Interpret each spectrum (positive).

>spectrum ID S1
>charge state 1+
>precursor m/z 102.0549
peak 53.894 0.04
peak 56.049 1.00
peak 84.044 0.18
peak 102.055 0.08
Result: Ion formula C4H8NO2+; adduct and structure open. May be an in-source fragment. tR 11.7 min. Energy setting: 50.
Assigned peaks: m/z 56.049 C3H6N+ | m/z 84.044 C4H6NO+ | m/z 102.055 C4H8NO2+ (precursor)

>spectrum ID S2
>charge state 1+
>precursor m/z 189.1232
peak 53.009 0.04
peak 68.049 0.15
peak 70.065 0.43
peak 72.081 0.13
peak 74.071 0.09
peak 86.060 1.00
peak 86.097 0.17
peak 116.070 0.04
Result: Ion formula C8H17N2O3+; adduct and structure open. May be an in-source fragment. tR 11.7 min. Energy setting: 50.
Assigned peaks: m/z 68.049 C4H6N+ | m/z 70.065 C4H8N+ | m/z 72.081 C4H10N+ | m/z 86.060 C4H8NO+ | m/z 86.097 C5H12N+ | m/z 116.070 C5H10NO2+

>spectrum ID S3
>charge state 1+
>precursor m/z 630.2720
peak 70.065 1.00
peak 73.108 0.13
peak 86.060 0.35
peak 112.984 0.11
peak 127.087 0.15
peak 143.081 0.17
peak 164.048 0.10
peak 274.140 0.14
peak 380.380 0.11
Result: Ion C25H40N7O12+, likely [M+H]+ of C25H39N7O12; structure open. Likely class: Polypeptides. tR 11.7 min. Energy setting: 50.
Assigned peaks: m/z 70.065 C4H8N+ | m/z 86.060 C4H8NO+ | m/z 127.087 C6H11N2O+ | m/z 143.081 C6H11N2O2+

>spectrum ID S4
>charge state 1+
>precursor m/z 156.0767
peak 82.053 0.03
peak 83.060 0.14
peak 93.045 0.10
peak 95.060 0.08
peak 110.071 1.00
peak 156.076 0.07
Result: Level 2: histidine | C6H9N3O2 | [M+H]+ | NC(Cc1cnc[nH]1)C(=O)O. Compound class: Carboxylic acids and derivatives. tR 11.7 min. Energy setting: 50.
Assigned peaks: m/z 83.060 C4H7N2+ from *Cc1cnc[nH]1 | m/z 93.045 C5H5N2+ | m/z 95.060 C5H7N2+ | m/z 110.071 C5H8N3+ histidine immonium | m/z 156.076 C6H10N3O2+ (precursor)

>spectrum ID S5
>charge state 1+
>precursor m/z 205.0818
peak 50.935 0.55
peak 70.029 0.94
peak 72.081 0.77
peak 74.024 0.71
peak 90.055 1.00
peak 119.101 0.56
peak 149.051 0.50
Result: Ion C7H13N2O5+, likely [M+H]+ of C7H12N2O5; structure open. tR 11.7 min. Energy setting: 50.
Assigned peaks: m/z 70.029 C3H4NO+ | m/z 72.081 C4H10N+ | m/z 74.024 C2H4NO2+ | m/z 90.055 C3H8NO2+

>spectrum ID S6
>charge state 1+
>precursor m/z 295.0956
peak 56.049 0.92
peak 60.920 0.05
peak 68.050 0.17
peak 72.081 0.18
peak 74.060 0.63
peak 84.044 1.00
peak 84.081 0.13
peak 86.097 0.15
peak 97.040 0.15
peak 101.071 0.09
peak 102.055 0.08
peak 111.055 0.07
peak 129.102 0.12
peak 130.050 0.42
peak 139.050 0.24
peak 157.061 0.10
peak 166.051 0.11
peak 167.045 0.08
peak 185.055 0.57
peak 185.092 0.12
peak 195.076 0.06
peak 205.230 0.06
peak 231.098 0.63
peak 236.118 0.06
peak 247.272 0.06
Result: Ion C10H19N2O6S+, likely [M+H]+ of C10H18N2O6S; structure open. Likely class: Carboxylic acids and derivatives. tR 11.7 min. Energy setting: 50.
Structure candidates for C10H18N2O6S [M+H]+, most likely first: C[S+]([O-])CCC(NC(=O)C(N)CCC(=O)O)C(=O)O, p=10% | CS(=O)CCC(N)C(=O)NC(CCC(=O)O)C(=O)O (in silico), p=5% | none of these, p=85%
Assigned peaks: m/z 56.049 C3H6N+ | m/z 68.050 C4H6N+ | m/z 72.081 C4H10N+ | m/z 74.060 C3H8NO+ | m/z 84.044 C4H6NO+ | m/z 84.081 C5H10N+ | m/z 86.097 C5H12N+ | m/z 97.040 C4H5N2O+ | m/z 101.071 C4H9N2O+ | m/z 102.055 C4H8NO2+ | m/z 111.055 C5H7N2O+ | m/z 129.102 C6H13N2O+ | m/z 130.050 C5H8NO3+ | m/z 139.050 C6H7N2O2+ | m/z 157.061 C6H9N2O3+ | m/z 167.045 C7H7N2O3+ | m/z 185.055 C7H9N2O4+ | m/z 185.092 C8H13N2O3+ | m/z 195.076 C9H11N2O3+ | m/z 231.098 C9H15N2O5+

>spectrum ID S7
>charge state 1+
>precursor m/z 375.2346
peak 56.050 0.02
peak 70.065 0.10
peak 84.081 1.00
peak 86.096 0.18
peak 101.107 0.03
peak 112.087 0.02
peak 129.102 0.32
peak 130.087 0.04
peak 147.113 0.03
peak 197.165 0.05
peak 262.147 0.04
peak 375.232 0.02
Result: Ion C15H31N6O5+, likely [M+H]+ of C15H30N6O5; structure open. Likely class: Polypeptides. tR 11.7 min. Energy setting: 50.
Assigned peaks: m/z 70.065 C4H8N+ | m/z 84.081 C5H10N+ | m/z 86.096 C5H12N+ | m/z 129.102 C6H13N2O+ | m/z 130.087 C6H12NO2+ | m/z 197.165 C11H21N2O+ | m/z 375.232 C15H31N6O5+ (precursor)

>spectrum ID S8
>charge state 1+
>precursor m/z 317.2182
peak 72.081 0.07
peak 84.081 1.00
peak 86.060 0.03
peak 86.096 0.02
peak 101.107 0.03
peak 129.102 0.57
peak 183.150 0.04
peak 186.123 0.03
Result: Ion C14H29N4O4+, likely [M+H]+ of C14H28N4O4; structure open. Likely class: Polypeptides. tR 11.7 min. Energy setting: 50.
Assigned peaks: m/z 72.081 C4H10N+ | m/z 84.081 C5H10N+ | m/z 129.102 C6H13N2O+

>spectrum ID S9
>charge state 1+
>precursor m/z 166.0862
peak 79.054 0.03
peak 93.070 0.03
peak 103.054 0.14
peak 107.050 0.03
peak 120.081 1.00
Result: Phenylalanine, C9H11NO2, [M+H]+, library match (level 2). SMILES NC(Cc1ccccc1)C(=O)O. Compound class: Carboxylic acids and derivatives. tR 11.7 min. Energy setting: 50.
Assigned peaks: m/z 79.054 C6H7+ | m/z 93.070 C7H9+ | m/z 103.054 C8H7+ | m/z 107.050 C7H7O+ | m/z 120.081 C8H10N+

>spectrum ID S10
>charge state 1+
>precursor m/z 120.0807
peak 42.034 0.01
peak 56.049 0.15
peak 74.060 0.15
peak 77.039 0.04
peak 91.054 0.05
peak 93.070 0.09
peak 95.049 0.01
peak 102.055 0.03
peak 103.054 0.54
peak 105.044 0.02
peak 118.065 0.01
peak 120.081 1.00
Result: Ion formula C8H10N+; adduct and structure open. May be an in-source fragment. tR 11.7 min. Energy setting: 50.
Assigned peaks: m/z 56.049 C3H6N+ | m/z 77.039 C6H5+ | m/z 91.054 C7H7+ | m/z 93.070 C7H9+ | m/z 103.054 C8H7+ | m/z 120.081 C8H10N+ (precursor)

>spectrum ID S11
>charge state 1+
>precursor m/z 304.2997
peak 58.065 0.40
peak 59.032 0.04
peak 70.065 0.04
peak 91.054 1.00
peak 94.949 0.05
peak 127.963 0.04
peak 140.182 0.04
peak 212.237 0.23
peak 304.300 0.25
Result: Ion formula C21H38N+; adduct and structure open. Likely class: Benzene and substituted derivatives. tR 11.7 min. Energy setting: 50.
Assigned peaks: m/z 58.065 C3H8N+ | m/z 70.065 C4H8N+ | m/z 91.054 C7H7+ | m/z 212.237 C14H30N+ | m/z 304.300 C21H38N+ (precursor)

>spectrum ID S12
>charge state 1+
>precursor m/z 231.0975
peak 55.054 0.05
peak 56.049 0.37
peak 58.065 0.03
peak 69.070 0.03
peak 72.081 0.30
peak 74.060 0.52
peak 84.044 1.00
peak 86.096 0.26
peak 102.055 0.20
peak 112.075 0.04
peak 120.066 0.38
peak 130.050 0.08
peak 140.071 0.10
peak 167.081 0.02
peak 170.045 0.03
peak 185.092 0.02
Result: Ion formula C9H15N2O5+; adduct and structure open. Likely class: Carboxylic acids and derivatives. tR 11.7 min. Energy setting: 50.
Assigned peaks: m/z 55.054 C4H7+ | m/z 56.049 C3H6N+ | m/z 72.081 C4H10N+ | m/z 74.060 C3H8NO+ | m/z 84.044 C4H6NO+ | m/z 86.096 C5H12N+ | m/z 102.055 C4H8NO2+ | m/z 120.066 C4H10NO3+ | m/z 130.050 C5H8NO3+ | m/z 140.071 C7H10NO2+

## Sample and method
Mass spectrometer: Thermo Orbitrap Exploris 240
Run type: pooled QC
Sample: material: Bacterial cells
Study: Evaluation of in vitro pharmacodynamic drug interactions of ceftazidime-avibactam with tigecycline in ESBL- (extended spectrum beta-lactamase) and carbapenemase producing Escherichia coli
